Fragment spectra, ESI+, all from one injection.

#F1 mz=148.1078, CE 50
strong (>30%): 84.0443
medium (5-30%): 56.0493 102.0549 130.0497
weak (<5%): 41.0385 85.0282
The ion is C5H14N3O2+. Confidence 0.97. tR 10.9 min.
Peak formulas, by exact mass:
102.0549: C4H8NO2+ (loss of CH6N2)
84.0443: C4H6NO+ (loss of CH8N2O)
56.0493: C3H6N+ (loss of C2H8N2O2)

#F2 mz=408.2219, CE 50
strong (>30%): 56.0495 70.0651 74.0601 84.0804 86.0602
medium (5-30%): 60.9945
Level 4: C18H34NO9+. tR 11.4 min.

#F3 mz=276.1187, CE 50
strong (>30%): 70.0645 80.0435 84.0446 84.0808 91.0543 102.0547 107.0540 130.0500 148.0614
C10H18N3O6+; most likely C10H17N3O6 as [M+H]+. No structure assigned. Confidence 0.95. tR 11.5 min.
Peak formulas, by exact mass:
130.0500: C5H8NO3+
102.0547: C4H8NO2+
91.0543: C7H7+
84.0808: C5H10N+
84.0446: C4H6NO+
70.0645: C4H8N+

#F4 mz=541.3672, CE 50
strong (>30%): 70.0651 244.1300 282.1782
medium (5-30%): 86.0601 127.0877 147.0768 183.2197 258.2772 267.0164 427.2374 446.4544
The ion is C24H50N6NaO6+. Another ion of the same compound would help confirm this. Confidence 0.91. tR 11.5 min.
Peak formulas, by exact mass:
282.1782: C12H25N3NaO3+
147.0768: C5H11N2O3+
86.0601: C4H8NO+
70.0651: C4H8N+

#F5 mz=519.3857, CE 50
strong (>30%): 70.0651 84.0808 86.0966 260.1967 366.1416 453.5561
The ion is C24H51N6O6+. Confidence 0.93. tR 11.6 min.
Peak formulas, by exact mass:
260.1967: C12H26N3O3+
86.0966: C5H12N+
84.0808: C5H10N+
70.0651: C4H8N+

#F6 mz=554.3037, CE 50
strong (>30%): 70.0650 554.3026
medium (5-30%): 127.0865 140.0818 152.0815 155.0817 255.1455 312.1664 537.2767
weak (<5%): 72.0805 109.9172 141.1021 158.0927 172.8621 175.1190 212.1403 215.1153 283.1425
C23H40N9O7+; most likely C23H39N9O7 as [M+H]+. No structure assigned. Likely class: Polypeptides. Confidence 0.85. tR 11.6 min.
Peak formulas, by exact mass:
554.3026: C23H40N9O7+ (precursor)
537.2767: C23H37N8O7+ (loss of NH3)
312.1664: C13H22N5O4+
255.1455: C11H19N4O3+
158.0927: C6H12N3O2+
155.0817: C7H11N2O2+
152.0815: C7H10N3O+
140.0818: C6H10N3O+
127.0865: C6H11N2O+
70.0650: C4H8N+
Candidates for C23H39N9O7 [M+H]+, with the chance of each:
33% CC(NC(=O)C1CCCN1C(=O)CN)C(=O)NCC(=O)N1CCCC1C(=O)NC(CCCN=C(N)N)C(=O)O
67% other

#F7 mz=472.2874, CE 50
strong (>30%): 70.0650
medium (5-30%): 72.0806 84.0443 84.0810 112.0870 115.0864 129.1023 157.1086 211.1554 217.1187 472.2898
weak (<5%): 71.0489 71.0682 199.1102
The ion is C20H38N7O6+. Confidence 0.91. tR 11.7 min.
Peak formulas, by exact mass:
472.2898: C20H38N7O6+ (precursor)
211.1554: C10H19N4O+
157.1086: C6H13N4O+
129.1023: C6H13N2O+
115.0864: C5H11N2O+
112.0870: C5H10N3+
84.0810: C5H10N+
84.0443: C4H6NO+
72.0806: C4H10N+
71.0489: C4H7O+
70.0650: C4H8N+

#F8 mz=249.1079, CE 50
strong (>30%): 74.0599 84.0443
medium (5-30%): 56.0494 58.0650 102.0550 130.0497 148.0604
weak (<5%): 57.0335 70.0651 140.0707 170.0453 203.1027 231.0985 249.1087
The ion is C9H17N2O6+. Confidence 1.00. tR 11.7 min.
Peak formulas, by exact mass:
249.1087: C9H17N2O6+ (precursor)
148.0604: C5H10NO4+
130.0497: C5H8NO3+
102.0550: C4H8NO2+
84.0443: C4H6NO+
74.0599: C3H8NO+
70.0651: C4H8N+
58.0650: C3H8N+
56.0494: C3H6N+

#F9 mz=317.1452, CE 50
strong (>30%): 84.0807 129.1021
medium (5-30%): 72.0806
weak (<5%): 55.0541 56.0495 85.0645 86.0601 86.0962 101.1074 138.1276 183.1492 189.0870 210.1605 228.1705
The ion is C12H21N4O6+. Another ion of the same compound would help confirm this. Confidence 0.93. tR 11.7 min.
Peak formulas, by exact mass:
183.1492: C10H19N2O+
129.1021: C6H13N2O+
84.0807: C5H10N+
72.0806: C4H10N+

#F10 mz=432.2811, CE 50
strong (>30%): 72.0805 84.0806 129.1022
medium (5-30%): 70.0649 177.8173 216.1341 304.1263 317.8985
C19H38N5O6+; most likely C19H37N5O6 as [M+H]+. No structure assigned. Likely class: Polypeptides. Confidence 0.97. tR 11.8 min.
Peak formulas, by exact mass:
216.1341: C9H18N3O3+
129.1022: C6H13N2O+
84.0806: C5H10N+
72.0805: C4H10N+
70.0649: C4H8N+

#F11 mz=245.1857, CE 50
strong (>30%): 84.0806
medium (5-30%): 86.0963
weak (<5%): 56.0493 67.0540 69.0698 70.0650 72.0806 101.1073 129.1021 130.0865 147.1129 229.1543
Unknown. tR 12.0 min.

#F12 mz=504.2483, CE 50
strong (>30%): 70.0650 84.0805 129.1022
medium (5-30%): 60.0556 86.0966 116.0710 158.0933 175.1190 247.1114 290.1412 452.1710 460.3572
C21H38N5O7S+; most likely C21H37N5O7S as [M+H]+. No structure assigned. Confidence 0.96. tR 12.0 min.
Peak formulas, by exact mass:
290.1412: C13H24NO4S+
175.1190: C6H15N4O2+
129.1022: C6H13N2O+
116.0710: C5H10NO2+
86.0966: C5H12N+
84.0805: C5H10N+
70.0650: C4H8N+

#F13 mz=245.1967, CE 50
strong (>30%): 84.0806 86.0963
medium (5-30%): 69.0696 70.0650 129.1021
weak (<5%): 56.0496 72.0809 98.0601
The ion is C11H25N4O2+. Confidence 0.98. tR 12.1 min.
Peak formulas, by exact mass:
129.1021: C6H13N2O+
86.0963: C5H12N+
84.0806: C5H10N+
72.0809: C4H10N+
70.0650: C4H8N+
69.0696: C5H9+
56.0496: C3H6N+

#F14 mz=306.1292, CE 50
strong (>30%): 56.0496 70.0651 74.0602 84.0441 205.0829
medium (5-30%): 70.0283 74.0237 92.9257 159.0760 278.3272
C11H20N3O7+; most likely C11H19N3O7 as [M+H]+. No structure assigned. Confidence 0.97. tR 12.4 min.
Peak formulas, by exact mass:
159.0760: C6H11N2O3+
84.0441: C4H6NO+
74.0602: C3H8NO+
74.0237: C2H4NO2+
70.0651: C4H8N+
70.0283: C3H4NO+
56.0496: C3H6N+

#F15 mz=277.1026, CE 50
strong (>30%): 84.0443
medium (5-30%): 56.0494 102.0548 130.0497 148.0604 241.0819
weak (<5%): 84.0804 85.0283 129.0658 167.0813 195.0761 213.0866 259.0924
C10H17N2O7+; most likely C10H16N2O7 as [M+H]+. No structure assigned. Confidence 0.93. tR 12.4 min.
Peak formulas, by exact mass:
241.0819: C10H13N2O5+ (loss of 2 H2O)
148.0604: C5H10NO4+
130.0497: C5H8NO3+
102.0548: C4H8NO2+
84.0443: C4H6NO+
56.0494: C3H6N+
Candidates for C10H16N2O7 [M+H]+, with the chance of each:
19% Glu-glu, NC(CCC(=O)O)C(=O)NC(CCC(=O)O)C(=O)O
4% .gamma.-Glutamyl-L-glutamic Acid, NC(CCC(=O)NC(CCC(=O)O)C(=O)O)C(=O)O
77% other

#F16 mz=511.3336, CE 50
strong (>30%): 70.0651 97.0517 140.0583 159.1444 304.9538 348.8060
The ion is C23H43N8O5+. Another ion of the same compound would help confirm this. Confidence 0.97. tR 12.5 min.
Peak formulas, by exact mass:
140.0583: C6H8N2O2+•
70.0651: C4H8N+

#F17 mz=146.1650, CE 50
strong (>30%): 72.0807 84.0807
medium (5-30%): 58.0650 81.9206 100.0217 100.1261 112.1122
The ion is C7H20N3+. Likely class: Organonitrogen compounds. Possibly formed in the source. Confidence 1.00. tR 13.2 min.
Peak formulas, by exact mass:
72.0807: C4H10N+ (loss of C3H10N2)
58.0650: C3H8N+ (loss of C4H12N2)

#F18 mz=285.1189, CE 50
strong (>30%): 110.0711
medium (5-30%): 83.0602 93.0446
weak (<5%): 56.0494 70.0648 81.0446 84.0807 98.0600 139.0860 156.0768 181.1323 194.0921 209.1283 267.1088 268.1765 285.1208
C11H17N4O5+; most likely C11H16N4O5 as [M+H]+. No structure assigned. Likely class: Carboxylic acids and derivatives. Confidence 0.97. tR 13.5 min.
Peak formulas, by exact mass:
285.1208: C11H17N4O5+ (precursor)
110.0711: C5H8N3+
93.0446: C5H5N2+
84.0807: C5H10N+
83.0602: C4H7N2+
Candidates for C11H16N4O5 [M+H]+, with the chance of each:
22% Glutamylhistidine, NC(CCC(=O)O)C(=O)NC(Cc1c[nH]cn1)C(=O)O
78% other

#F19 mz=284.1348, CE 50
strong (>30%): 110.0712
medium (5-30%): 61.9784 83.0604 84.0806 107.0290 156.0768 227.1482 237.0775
C11H18N5O4+; most likely C11H17N5O4 as [M+H]+. No structure assigned. Confidence 0.98. tR 13.6 min.
Peak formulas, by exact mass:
156.0768: C6H10N3O2+
110.0712: C5H8N3+
84.0806: C5H10N+
83.0604: C4H7N2+

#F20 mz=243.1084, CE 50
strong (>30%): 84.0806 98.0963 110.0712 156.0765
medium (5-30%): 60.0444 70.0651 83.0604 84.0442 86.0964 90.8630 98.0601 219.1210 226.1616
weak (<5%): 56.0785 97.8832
The ion is C9H15N4O4+. Confidence 1.00. tR 13.6 min.
Peak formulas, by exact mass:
156.0765: C6H10N3O2+ (loss of C3H5NO2)
110.0712: C5H8N3+
98.0963: C6H12N+
98.0601: C5H8NO+
86.0964: C5H12N+
84.0806: C5H10N+
84.0442: C4H6NO+
83.0604: C4H7N2+
70.0651: C4H8N+
60.0444: C2H6NO+

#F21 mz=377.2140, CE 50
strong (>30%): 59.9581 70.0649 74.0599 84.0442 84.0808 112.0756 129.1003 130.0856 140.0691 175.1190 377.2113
C14H29N6O6+; most likely C14H28N6O6 as [M+H]+. No structure assigned. Confidence 0.83. tR 13.7 min.
Peak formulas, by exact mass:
377.2113: C14H29N6O6+ (precursor)
175.1190: C6H15N4O2+
140.0691: C5H8N4O+•
130.0856: C6H12NO2+
112.0756: C6H10NO+
84.0808: C5H10N+
84.0442: C4H6NO+
74.0599: C3H8NO+
70.0649: C4H8N+
Candidates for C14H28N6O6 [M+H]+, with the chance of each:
10% Thr-Thr-Arg, CC(O)C(N)C(=O)NC(C(=O)NC(CCCN=C(N)N)C(=O)O)C(C)O
90% other

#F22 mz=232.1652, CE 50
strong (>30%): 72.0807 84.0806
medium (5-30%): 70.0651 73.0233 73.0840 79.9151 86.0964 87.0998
The ion is C10H22N3O3+. Likely class: Carboxylic acids and derivatives. Confidence 0.98. tR 13.8 min.
Peak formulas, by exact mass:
86.0964: C5H12N+
84.0806: C5H10N+
72.0807: C4H10N+
70.0651: C4H8N+

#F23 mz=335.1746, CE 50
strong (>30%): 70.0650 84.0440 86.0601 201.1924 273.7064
The ion is C13H27N4O4S+. Another ion of the same compound would help confirm this. Confidence 0.93. tR 14.0 min.
Peak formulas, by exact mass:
86.0601: C4H8NO+
84.0440: C4H6NO+
70.0650: C4H8N+

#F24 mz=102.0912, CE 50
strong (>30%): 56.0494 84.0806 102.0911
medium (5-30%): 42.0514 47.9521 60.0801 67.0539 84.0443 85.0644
The ion is C5H12NO+. Confidence 1.00. tR 14.9 min.
Peak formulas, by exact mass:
102.0911: C5H12NO+ (precursor)
85.0644: C5H9O+ (loss of NH3)
84.0806: C5H10N+ (loss of H2O)
67.0539: C5H7+ (loss of H2O + NH3)
60.0801: C3H10N+ (loss of C2H2O)
56.0494: C3H6N+ (loss of C2H6O)

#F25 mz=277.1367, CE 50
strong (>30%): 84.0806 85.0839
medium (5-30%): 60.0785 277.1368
C9H22N2NaO6+; most likely C9H22N2O6 as [M+Na]+. No structure assigned. Another ion of the same compound would help confirm this. Confidence 0.91. tR 15.1 min.
Peak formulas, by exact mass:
277.1368: C9H22N2NaO6+ (precursor)
84.0806: C5H10N+

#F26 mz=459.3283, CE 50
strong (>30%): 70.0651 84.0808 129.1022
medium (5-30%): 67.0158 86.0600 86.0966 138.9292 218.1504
Ion formula probably C21H43N6O5+. Confidence 0.80. tR 15.5 min.
Peak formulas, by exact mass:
218.1504: C9H20N3O3+
129.1022: C6H13N2O+
86.0966: C5H12N+
86.0600: C4H8NO+
84.0808: C5H10N+
70.0651: C4H8N+

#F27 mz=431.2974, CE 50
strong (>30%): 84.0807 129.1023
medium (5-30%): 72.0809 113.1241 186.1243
C19H39N6O5+; most likely C19H38N6O5 as [M+H]+. No structure assigned. Confidence 0.96. tR 15.9 min.
Peak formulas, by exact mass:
186.1243: C8H16N3O2+
129.1023: C6H13N2O+
84.0807: C5H10N+
72.0809: C4H10N+

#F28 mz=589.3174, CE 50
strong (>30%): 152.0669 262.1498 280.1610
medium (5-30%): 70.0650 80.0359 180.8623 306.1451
C24H42N10NaO6+; most likely C12H21N5O3 as [2M+Na]+. No structure assigned. Another ion of the same compound would help confirm this. Confidence 0.91. tR 17.1 min.
Peak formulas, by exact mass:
80.0359: C4H4N2+•
70.0650: C4H8N+

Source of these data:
Organism or sample type: Escherichia coli
MS platform: Thermo Orbitrap Exploris 240
Time: 4 h
Material: culture supernatant
Treatment: untreated growth control
Strain: clinical isolate
Dataset: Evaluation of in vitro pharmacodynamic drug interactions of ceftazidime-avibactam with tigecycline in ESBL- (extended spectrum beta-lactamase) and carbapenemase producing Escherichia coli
